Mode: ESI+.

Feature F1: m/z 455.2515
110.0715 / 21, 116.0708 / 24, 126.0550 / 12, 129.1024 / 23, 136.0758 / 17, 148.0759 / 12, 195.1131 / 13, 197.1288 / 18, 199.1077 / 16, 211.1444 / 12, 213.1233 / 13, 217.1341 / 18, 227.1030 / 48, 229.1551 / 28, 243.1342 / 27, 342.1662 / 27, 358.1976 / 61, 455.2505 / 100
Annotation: Ion C21H35N4O7+, likely [M+H]+ of C21H34N4O7; structure open. Likely class: Polypeptides. tR 128 s.
Annotated peaks: 455.2505: C21H35N4O7+ (precursor); 358.1976: C16H28N3O6+ (C5H7NO lost); 342.1662: C15H24N3O6+; 243.1342: C11H19N2O4+; 229.1551: C11H21N2O3+; 227.1030: C10H15N2O4+; 217.1341: C13H17N2O+; 213.1233: C10H17N2O3+; 211.1444: C11H19N2O2+; 199.1077: C9H15N2O3+; 197.1288: C10H17N2O2+; 195.1131: C10H15N2O2+; 148.0759: C9H10NO+; 136.0758: C8H10NO+; 129.1024: C6H13N2O+; 126.0550: C6H8NO2+; 116.0708: C5H10NO2+; 110.0715: C5H8N3+

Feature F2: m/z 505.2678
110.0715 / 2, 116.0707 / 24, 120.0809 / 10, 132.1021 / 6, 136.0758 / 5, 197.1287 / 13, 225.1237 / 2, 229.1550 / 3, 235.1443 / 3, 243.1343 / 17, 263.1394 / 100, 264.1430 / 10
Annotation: The ion is C25H37N4O7+. tR 129 s.
Annotated peaks: 263.1394: C14H19N2O3+; 243.1343: C11H19N2O4+; 197.1287: C10H17N2O2+; 136.0758: C8H10NO+; 132.1021: C6H14NO2+; 116.0707: C5H10NO2+

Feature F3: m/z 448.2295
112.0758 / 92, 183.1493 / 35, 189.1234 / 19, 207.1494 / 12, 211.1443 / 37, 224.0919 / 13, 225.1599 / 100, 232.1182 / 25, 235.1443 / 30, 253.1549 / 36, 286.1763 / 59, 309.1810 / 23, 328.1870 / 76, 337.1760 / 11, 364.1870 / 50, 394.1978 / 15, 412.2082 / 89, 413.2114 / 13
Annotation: Ion C19H34N3O9+, likely [M+H]+ of C19H33N3O9; structure open. tR 129 s.
Annotated peaks: 412.2082: C19H30N3O7+ (2 H2O lost); 394.1978: C19H28N3O6+ (3 H2O lost); 364.1870: C18H26N3O5+ (CH8O4 lost); 337.1760: C17H25N2O5+; 328.1870: C15H26N3O5+; 309.1810: C16H25N2O4+; 286.1763: C13H24N3O4+; 253.1549: C13H21N2O3+; 235.1443: C13H19N2O2+; 232.1182: C10H18NO5+; 225.1599: C12H21N2O2+; 224.0919: C11H14NO4+; 211.1443: C11H19N2O2+; 207.1494: C12H19N2O+; 189.1234: C8H17N2O3+; 183.1493: C10H19N2O+; 112.0758: C6H10NO+

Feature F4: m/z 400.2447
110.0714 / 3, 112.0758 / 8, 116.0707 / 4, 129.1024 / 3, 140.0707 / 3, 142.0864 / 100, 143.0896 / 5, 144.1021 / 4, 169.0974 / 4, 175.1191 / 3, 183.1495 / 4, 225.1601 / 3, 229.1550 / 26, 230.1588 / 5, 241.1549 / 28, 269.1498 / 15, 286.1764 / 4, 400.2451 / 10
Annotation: Ion C19H34N3O6+, likely [M+H]+ of C19H33N3O6; structure open. tR 135 s.
Annotated peaks: 400.2451: C19H34N3O6+ (precursor); 286.1764: C13H24N3O4+; 269.1498: C13H21N2O4+; 241.1549: C12H21N2O3+; 229.1550: C11H21N2O3+; 183.1495: C10H19N2O+; 142.0864: C7H12NO2+; 112.0758: C6H10NO+

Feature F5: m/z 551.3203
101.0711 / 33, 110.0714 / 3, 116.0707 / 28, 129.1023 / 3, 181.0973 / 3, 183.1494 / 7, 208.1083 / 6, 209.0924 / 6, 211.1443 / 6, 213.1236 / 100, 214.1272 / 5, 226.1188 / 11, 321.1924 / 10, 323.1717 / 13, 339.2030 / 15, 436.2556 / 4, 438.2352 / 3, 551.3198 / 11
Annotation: Ion C26H43N6O7+, likely [M+H]+ of C26H42N6O7; structure open. tR 140 s.
Annotated peaks: 551.3198: C26H43N6O7+ (precursor); 339.2030: C16H27N4O4+; 323.1717: C15H23N4O4+; 321.1924: C16H25N4O3+; 226.1188: C10H16N3O3+; 213.1236: C10H17N2O3+; 211.1443: C11H19N2O2+; 209.0924: C10H13N2O3+; 208.1083: C10H14N3O2+; 183.1494: C10H19N2O+; 116.0707: C5H10NO2+; 101.0711: C4H9N2O+

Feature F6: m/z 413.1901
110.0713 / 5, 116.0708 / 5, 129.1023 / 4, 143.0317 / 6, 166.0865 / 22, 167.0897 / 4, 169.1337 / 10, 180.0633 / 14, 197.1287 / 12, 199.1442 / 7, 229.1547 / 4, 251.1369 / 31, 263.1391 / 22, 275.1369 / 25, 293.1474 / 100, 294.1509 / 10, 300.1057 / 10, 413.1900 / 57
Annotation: Ion C17H30N2NaO8+, likely [M+Na]+ of C17H30N2O8; structure open. tR 143 s.
Annotated peaks: 413.1900: C17H30N2NaO8+ (precursor); 300.1057: C11H19NNaO7+; 293.1474: C13H22N2NaO4+; 275.1369: C13H20N2NaO3+; 263.1391: C14H19N2O3+; 251.1369: C11H20N2NaO3+; 199.1442: C10H19N2O2+; 197.1287: C10H17N2O2+; 180.0633: C7H11NNaO3+; 169.1337: C9H17N2O+; 166.0865: C9H12NO2+; 143.0317: C4H8NaO4+; 116.0708: C5H10NO2+

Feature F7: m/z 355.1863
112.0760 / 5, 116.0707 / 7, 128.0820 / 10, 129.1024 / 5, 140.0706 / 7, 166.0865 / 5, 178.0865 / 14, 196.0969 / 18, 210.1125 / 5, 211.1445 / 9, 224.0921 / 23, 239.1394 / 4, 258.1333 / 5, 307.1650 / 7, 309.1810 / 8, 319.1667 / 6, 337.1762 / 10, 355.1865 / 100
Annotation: The ion is C17H27N2O6+. tR 143 s.
Annotated peaks: 355.1865: C17H27N2O6+ (precursor); 337.1762: C17H25N2O5+ (H2O lost); 319.1667: C17H23N2O4+ (2 H2O lost); 309.1810: C16H25N2O4+ (CH2O2 lost); 307.1650: C16H23N2O4+ (CH4O2 lost); 258.1333: C12H20NO5+ (C5H7NO lost); 239.1394: C12H19N2O3+; 224.0921: C11H14NO4+; 211.1445: C11H19N2O2+; 210.1125: C11H16NO3+; 196.0969: C10H14NO3+; 178.0865: C10H12NO2+; 166.0865: C9H12NO2+; 140.0706: C7H10NO2+; 129.1024: C6H13N2O+; 116.0707: C5H10NO2+; 112.0760: C6H10NO+

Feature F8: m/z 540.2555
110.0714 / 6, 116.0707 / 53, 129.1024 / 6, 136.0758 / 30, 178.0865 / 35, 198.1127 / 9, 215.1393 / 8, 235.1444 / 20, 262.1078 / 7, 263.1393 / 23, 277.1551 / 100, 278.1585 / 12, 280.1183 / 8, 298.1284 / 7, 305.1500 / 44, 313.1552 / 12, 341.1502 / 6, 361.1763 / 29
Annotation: Ion C25H38N3O10+, likely [M+H]+ of C25H37N3O10; structure open. tR 149 s.
Annotated peaks: 361.1763: C19H25N2O5+; 313.1552: C18H21N2O3+; 305.1500: C16H21N2O4+; 298.1284: C14H20NO6+; 280.1183: C14H18NO5+; 277.1551: C15H21N2O3+; 263.1393: C14H19N2O3+; 262.1078: C14H16NO4+; 235.1444: C13H19N2O2+; 215.1393: C10H19N2O3+; 198.1127: C10H16NO3+; 178.0865: C10H12NO2+; 136.0758: C8H10NO+; 129.1024: C6H13N2O+; 116.0707: C5H10NO2+; 110.0714: C5H8N3+

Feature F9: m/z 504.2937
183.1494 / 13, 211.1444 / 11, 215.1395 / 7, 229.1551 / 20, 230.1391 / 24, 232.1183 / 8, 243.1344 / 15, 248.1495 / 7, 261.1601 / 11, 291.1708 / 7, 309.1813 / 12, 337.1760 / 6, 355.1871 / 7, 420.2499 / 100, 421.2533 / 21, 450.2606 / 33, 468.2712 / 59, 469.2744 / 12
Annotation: Unknown. tR 150 s.

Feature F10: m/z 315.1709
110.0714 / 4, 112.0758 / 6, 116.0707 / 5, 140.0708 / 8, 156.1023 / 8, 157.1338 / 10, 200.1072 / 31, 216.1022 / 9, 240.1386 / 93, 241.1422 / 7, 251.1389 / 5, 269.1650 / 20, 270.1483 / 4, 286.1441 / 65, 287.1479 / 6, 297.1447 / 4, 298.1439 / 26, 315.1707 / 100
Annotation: Ion C18H23N2O3+, likely [M+H]+ of C18H22N2O3; structure open. tR 158 s.
Annotated peaks: 315.1707: C18H23N2O3+ (precursor); 298.1439: C18H20NO3+ (NH3 lost); 286.1441: C17H20NO3+ (CH3N lost); 270.1483: C17H20NO2+ (CH3NO lost); 269.1650: C17H21N2O+ (CH2O2 lost); 251.1389: C13H19N2O3+ (C5H4 lost); 240.1386: C16H18NO+ (C2H5NO2 lost); 216.1022: C13H14NO2+ (C5H9NO lost); 200.1072: C13H14NO+; 157.1338: C8H17N2O+; 156.1023: C8H14NO2+; 140.0708: C7H10NO2+; 116.0707: C5H10NO2+; 112.0758: C6H10NO+

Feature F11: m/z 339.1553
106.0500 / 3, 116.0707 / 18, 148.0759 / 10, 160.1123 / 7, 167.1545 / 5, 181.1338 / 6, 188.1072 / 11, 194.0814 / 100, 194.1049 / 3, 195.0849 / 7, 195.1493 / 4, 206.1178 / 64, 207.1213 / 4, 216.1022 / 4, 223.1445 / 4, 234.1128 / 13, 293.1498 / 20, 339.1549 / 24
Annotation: Ion C16H23N2O6+, likely [M+H]+ of C16H22N2O6; structure open. Likely class: Carboxylic acids and derivatives. tR 159 s.
Annotated peaks: 339.1549: C16H23N2O6+ (precursor); 293.1498: C15H21N2O4+ (CH2O2 lost); 234.1128: C13H16NO3+; 206.1178: C12H16NO2+; 194.0814: C10H12NO3+; 188.1072: C12H14NO+; 181.1338: C10H17N2O+; 167.1545: C10H19N2+; 160.1123: C11H14N+; 148.0759: C9H10NO+; 116.0707: C5H10NO2+

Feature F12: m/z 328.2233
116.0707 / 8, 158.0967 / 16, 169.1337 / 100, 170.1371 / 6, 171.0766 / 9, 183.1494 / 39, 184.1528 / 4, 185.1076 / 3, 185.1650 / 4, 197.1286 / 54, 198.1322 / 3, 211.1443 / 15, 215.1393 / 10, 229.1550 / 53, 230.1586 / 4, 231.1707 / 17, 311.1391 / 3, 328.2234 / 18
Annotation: Ion C16H30N3O4+, likely [M+H]+ of C16H29N3O4; structure open. tR 163 s.
Annotated peaks: 328.2234: C16H30N3O4+ (precursor); 231.1707: C11H23N2O3+ (C5H7NO lost); 229.1550: C11H21N2O3+ (C5H9NO lost); 215.1393: C10H19N2O3+; 211.1443: C11H19N2O2+; 197.1286: C10H17N2O2+; 185.1650: C10H21N2O+; 183.1494: C10H19N2O+; 171.0766: C7H11N2O3+; 169.1337: C9H17N2O+; 158.0967: C11H12N+; 116.0707: C5H10NO2+

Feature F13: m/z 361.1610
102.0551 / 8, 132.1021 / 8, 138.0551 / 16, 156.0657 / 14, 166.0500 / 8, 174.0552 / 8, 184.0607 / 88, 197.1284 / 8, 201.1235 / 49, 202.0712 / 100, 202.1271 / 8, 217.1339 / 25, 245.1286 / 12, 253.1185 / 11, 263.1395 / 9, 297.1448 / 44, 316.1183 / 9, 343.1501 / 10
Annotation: Ion C15H25N2O8+, likely [M+H]+ of C15H24N2O8; structure open. tR 176 s.
Annotated peaks: 343.1501: C15H23N2O7+ (H2O lost); 297.1448: C14H21N2O5+ (CH2O2 + H2O lost); 263.1395: C14H19N2O3+ (CH6O5 lost); 253.1185: C12H17N2O4+; 245.1286: C14H17N2O2+; 217.1339: C13H17N2O+; 202.0712: C8H12NO5+; 201.1235: C9H17N2O3+; 197.1284: C10H17N2O2+; 184.0607: C8H10NO4+; 174.0552: C10H8NO2+; 166.0500: C8H8NO3+; 156.0657: C7H10NO3+; 138.0551: C7H8NO2+; 132.1021: C6H14NO2+; 102.0551: C4H8NO2+

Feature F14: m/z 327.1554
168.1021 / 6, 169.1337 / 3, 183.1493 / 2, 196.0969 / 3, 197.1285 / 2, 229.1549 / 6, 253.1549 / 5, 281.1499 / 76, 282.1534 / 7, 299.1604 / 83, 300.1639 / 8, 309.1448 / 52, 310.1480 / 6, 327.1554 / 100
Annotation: The ion is C15H23N2O6+. tR 180 s.
Annotated peaks: 327.1554: C15H23N2O6+ (precursor); 309.1448: C15H21N2O5+ (H2O lost); 299.1604: C14H23N2O5+ (CO lost); 281.1499: C14H21N2O4+ (CH2O2 lost); 253.1549: C13H21N2O3+ (C2H2O3 lost); 229.1549: C11H21N2O3+ (C4H2O3 lost); 168.1021: C9H14NO2+

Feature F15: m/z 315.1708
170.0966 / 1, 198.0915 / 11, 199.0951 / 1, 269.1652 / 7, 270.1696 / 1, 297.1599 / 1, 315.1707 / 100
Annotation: Ion C18H23N2O3+, likely [M+H]+ of C18H22N2O3; structure open. tR 186 s.
Annotated peaks: 315.1707: C18H23N2O3+ (precursor); 297.1599: C18H21N2O2+ (H2O lost); 269.1652: C17H21N2O+ (CH2O2 lost); 198.0915: C13H12NO+; 170.0966: C12H12N+

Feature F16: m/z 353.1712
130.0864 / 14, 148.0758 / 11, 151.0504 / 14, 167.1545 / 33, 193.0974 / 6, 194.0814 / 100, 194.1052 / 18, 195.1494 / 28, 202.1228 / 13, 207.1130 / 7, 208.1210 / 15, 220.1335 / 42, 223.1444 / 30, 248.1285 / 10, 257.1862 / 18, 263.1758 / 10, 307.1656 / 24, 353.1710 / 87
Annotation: Ion C17H25N2O6+, likely [M+H]+ of C17H24N2O6; structure open. tR 189 s.
Annotated peaks: 353.1710: C17H25N2O6+ (precursor); 307.1656: C16H23N2O4+ (CH2O2 lost); 263.1758: C15H23N2O2+ (C2H2O4 lost); 248.1285: C14H18NO3+; 223.1444: C12H19N2O2+; 220.1335: C13H18NO2+; 208.1210: C11H16N2O2+•; 207.1130: C11H15N2O2+; 202.1228: C13H16NO+; 195.1494: C11H19N2O+; 194.1052: C10H14N2O2+•; 194.0814: C10H12NO3+; 193.0974: C10H13N2O2+; 167.1545: C10H19N2+; 151.0504: C7H7N2O2+; 148.0758: C9H10NO+; 130.0864: C6H12NO2+

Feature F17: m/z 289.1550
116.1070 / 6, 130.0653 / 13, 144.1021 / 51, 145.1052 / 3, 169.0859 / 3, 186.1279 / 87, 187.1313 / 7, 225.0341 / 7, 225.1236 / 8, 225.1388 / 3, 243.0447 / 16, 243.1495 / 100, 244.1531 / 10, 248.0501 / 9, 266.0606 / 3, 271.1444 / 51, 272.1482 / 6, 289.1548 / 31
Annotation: The ion is C16H21N2O3+. Likely class: Carboxylic acids and derivatives. tR 190 s.
Annotated peaks: 289.1548: C16H21N2O3+ (precursor); 271.1444: C16H19N2O2+ (H2O lost); 243.1495: C15H19N2O+ (CH2O2 lost); 225.1236: C11H17N2O3+ (C5H4 lost); 186.1279: C13H16N+; 144.1021: C7H14NO2+; 130.0653: C9H8N+; 116.1070: C6H14NO+

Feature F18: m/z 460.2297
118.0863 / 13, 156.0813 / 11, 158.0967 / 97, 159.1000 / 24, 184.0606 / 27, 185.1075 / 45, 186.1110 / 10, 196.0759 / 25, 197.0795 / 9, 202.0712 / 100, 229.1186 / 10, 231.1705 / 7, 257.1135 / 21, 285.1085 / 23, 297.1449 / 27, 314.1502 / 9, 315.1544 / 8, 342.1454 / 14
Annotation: Ion C20H34N3O9+, likely [M+H]+ of C20H33N3O9; structure open. Likely class: Carboxylic acids and derivatives. tR 194 s.
Annotated peaks: 342.1454: C18H20N3O4+; 315.1544: C14H23N2O6+; 314.1502: C17H20N3O3+; 297.1449: C14H21N2O5+; 285.1085: C12H17N2O6+; 257.1135: C11H17N2O5+; 231.1705: C11H23N2O3+; 229.1186: C10H17N2O4+; 202.0712: C8H12NO5+; 196.0759: C13H10NO+; 185.1075: C12H13N2+; 184.0606: C8H10NO4+; 158.0967: C11H12N+; 156.0813: C11H10N+; 118.0863: C5H12NO2+

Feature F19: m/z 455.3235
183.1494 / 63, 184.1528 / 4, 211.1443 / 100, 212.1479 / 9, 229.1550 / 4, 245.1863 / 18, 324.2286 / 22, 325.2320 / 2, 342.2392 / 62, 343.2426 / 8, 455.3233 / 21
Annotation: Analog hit: diprotin A | CCC(C)C(N)C(=O)N1CCCC1C(=O)NC(C(=O)O)C(C)CC | [M+H]+ | delta +113.0841 | +C6H11NO. That gives C23H42N4O5 ([M+H]+). Treat the relationship as a lead only. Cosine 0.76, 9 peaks. tR 214 s.
Annotated peaks: 455.3233: C23H43N4O5+ (precursor); 342.2392: C17H32N3O4+; 324.2286: C17H30N3O3+; 245.1863: C12H25N2O3+; 229.1550: C11H21N2O3+; 211.1443: C11H19N2O2+; 183.1494: C10H19N2O+

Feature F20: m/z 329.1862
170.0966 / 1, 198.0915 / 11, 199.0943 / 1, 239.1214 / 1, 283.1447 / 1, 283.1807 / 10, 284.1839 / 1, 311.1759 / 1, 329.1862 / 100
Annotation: Ion C19H25N2O3+, likely [M+H]+ of C19H24N2O3; structure open. tR 226 s.
Annotated peaks: 329.1862: C19H25N2O3+ (precursor); 311.1759: C19H23N2O2+ (H2O lost); 283.1807: C18H23N2O+ (CH2O2 lost); 283.1447: C17H19N2O2+ (C2H6O lost); 198.0915: C13H12NO+; 170.0966: C12H12N+

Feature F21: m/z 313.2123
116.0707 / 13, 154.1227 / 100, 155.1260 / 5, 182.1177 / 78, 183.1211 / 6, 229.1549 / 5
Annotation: Ion C16H29N2O4+, likely [M+H]+ of C16H28N2O4; structure open. tR 248 s.
Annotated peaks: 229.1549: C11H21N2O3+ (C5H8O lost); 182.1177: C10H16NO2+; 154.1227: C9H16NO+; 116.0707: C5H10NO2+

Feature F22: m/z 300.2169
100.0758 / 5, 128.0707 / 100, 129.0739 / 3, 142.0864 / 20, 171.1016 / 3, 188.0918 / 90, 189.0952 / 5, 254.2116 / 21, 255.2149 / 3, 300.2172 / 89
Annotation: Ion C16H30NO4+, likely [M+H]+ of C16H29NO4; structure open. Likely class: Carboxylic acids and derivatives. tR 280 s.
Possible structures for C16H29NO4 [M+H]+ (probability): 4-(2-ethylhexoxy)-4-oxo-2-pyrrolidin-1-ylbutanoic acid, CCCCC(CC)COC(=O)CC(C(=O)O)N1CCCC1 22%; CCCCC(CC)COC(=O)CCN1CCCC1C(=O)O (in silico) 8%; something else 70%
Annotated peaks: 300.2172: C16H30NO4+ (precursor); 254.2116: C15H28NO2+ (CH2O2 lost); 188.0918: C8H14NO4+; 142.0864: C7H12NO2+; 128.0707: C6H10NO2+; 100.0758: C5H10NO+

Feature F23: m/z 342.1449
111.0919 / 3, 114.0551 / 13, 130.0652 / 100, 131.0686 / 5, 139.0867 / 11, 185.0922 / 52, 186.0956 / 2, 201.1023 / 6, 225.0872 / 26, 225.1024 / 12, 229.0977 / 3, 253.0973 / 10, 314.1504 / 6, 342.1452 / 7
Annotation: Ion C18H20N3O4+, likely [M+H]+ of C18H19N3O4; structure open. tR 282 s.
Annotated peaks: 342.1452: C18H20N3O4+ (precursor); 314.1504: C17H20N3O3+ (CO lost); 253.0973: C15H13N2O2+ (C3H7NO2 lost); 225.1024: C14H13N2O+; 225.0872: C10H13N2O4+; 201.1023: C12H13N2O+; 185.0922: C8H13N2O3+; 139.0867: C7H11N2O+; 130.0652: C9H8N+; 114.0551: C5H8NO2+

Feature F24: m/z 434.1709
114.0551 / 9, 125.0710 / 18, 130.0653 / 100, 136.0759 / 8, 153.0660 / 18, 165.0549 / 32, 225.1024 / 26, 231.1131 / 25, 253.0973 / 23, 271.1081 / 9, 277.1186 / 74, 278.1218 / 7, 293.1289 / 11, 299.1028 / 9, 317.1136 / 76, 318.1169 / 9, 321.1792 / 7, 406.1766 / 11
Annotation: Ion C24H24N3O5+, likely [M+H]+ of C24H23N3O5; structure open. tR 283 s.
Annotated peaks: 406.1766: C23H24N3O4+ (CO lost); 317.1136: C16H17N2O5+; 299.1028: C16H15N2O4+; 293.1289: C18H17N2O2+; 277.1186: C14H17N2O4+; 271.1081: C15H15N2O3+; 253.0973: C15H13N2O2+; 231.1131: C13H15N2O2+; 225.1024: C14H13N2O+; 165.0549: C9H9O3+; 153.0660: C7H9N2O2+; 136.0759: C8H10NO+; 130.0653: C9H8N+; 125.0710: C6H9N2O+; 114.0551: C5H8NO2+

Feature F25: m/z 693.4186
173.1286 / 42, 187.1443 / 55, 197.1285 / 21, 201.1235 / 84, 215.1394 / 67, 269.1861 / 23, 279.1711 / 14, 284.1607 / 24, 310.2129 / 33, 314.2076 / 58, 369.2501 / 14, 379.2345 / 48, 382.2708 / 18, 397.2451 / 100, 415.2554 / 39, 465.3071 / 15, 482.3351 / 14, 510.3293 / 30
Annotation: Ion C34H57N6O9+, likely [M+H]+ of C34H56N6O9; structure open. tR 284 s.
Annotated peaks: 510.3293: C25H44N5O6+; 482.3351: C24H44N5O5+; 415.2554: C19H35N4O6+; 382.2708: C20H36N3O4+; 314.2076: C15H28N3O4+; 310.2129: C16H28N3O3+; 284.1607: C13H22N3O4+; 279.1711: C15H23N2O3+; 269.1861: C14H25N2O3+; 215.1394: C10H19N2O3+; 201.1235: C9H17N2O3+; 197.1285: C10H17N2O2+; 187.1443: C9H19N2O2+; 173.1286: C8H17N2O2+

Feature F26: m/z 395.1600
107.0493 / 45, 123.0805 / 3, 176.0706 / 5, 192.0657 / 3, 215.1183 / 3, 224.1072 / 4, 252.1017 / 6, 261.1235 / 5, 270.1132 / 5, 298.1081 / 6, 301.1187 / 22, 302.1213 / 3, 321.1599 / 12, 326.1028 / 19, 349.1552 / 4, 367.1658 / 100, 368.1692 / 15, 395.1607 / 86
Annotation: Ion C22H23N2O5+, likely [M+H]+ of C22H22N2O5; structure open. tR 318 s.
Annotated peaks: 395.1607: C22H23N2O5+ (precursor); 367.1658: C21H23N2O4+ (CO lost); 349.1552: C21H21N2O3+ (CH2O2 lost); 326.1028: C18H16NO5+ (C4H7N lost); 321.1599: C20H21N2O2+ (C2H2O3 lost); 301.1187: C16H17N2O4+ (C6H6O lost); 298.1081: C17H16NO4+ (C5H7NO lost); 270.1132: C16H16NO3+; 261.1235: C14H17N2O3+; 252.1017: C16H14NO2+; 176.0706: C10H10NO2+; 107.0493: C7H7O+

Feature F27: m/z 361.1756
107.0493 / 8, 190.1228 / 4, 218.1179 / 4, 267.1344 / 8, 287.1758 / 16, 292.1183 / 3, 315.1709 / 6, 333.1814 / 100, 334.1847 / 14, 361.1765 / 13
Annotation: Ion C19H25N2O5+, likely [M+H]+ of C19H24N2O5; structure open. tR 319 s.
Annotated peaks: 361.1765: C19H25N2O5+ (precursor); 333.1814: C18H25N2O4+ (CO lost); 315.1709: C18H23N2O3+ (CH2O2 lost); 287.1758: C17H23N2O2+ (C2H2O3 lost); 267.1344: C13H19N2O4+ (C6H6O lost); 107.0493: C7H7O+

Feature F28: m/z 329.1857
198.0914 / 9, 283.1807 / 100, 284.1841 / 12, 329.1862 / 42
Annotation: Ion C19H25N2O3+, likely [M+H]+ of C19H24N2O3; structure open. tR 338 s.
Annotated peaks: 329.1862: C19H25N2O3+ (precursor); 283.1807: C18H23N2O+ (CH2O2 lost); 198.0914: C13H12NO+

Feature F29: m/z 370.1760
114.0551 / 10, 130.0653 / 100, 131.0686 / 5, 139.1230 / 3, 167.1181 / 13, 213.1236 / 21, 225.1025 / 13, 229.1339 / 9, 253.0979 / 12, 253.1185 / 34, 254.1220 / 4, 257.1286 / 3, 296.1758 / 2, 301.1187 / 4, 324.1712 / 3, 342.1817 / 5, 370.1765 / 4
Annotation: Ion C20H24N3O4+, likely [M+H]+ of C20H23N3O4; structure open. tR 351 s.
Annotated peaks: 370.1765: C20H24N3O4+ (precursor); 342.1817: C19H24N3O3+ (CO lost); 301.1187: C16H17N2O4+ (C4H7N lost); 253.1185: C12H17N2O4+; 253.0979: C15H13N2O2+; 229.1339: C14H17N2O+; 225.1025: C14H13N2O+; 213.1236: C10H17N2O3+; 167.1181: C9H15N2O+; 130.0653: C9H8N+; 114.0551: C5H8NO2+

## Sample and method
Sample origin: Rhodococcus sp. OK519
Mass spectrometer: Q Exactive
Study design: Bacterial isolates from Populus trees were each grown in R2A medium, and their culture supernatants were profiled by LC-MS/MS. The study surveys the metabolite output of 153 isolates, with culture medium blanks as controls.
This injection: strain: Rhodococcus sp. OK519; method: C18 reverse phase, positive mode, Q Exactive; extract: methanol-water (1:1); material: culture supernatant; medium: R2A
Dataset: Populus trees 153 microbial isolates
Accession: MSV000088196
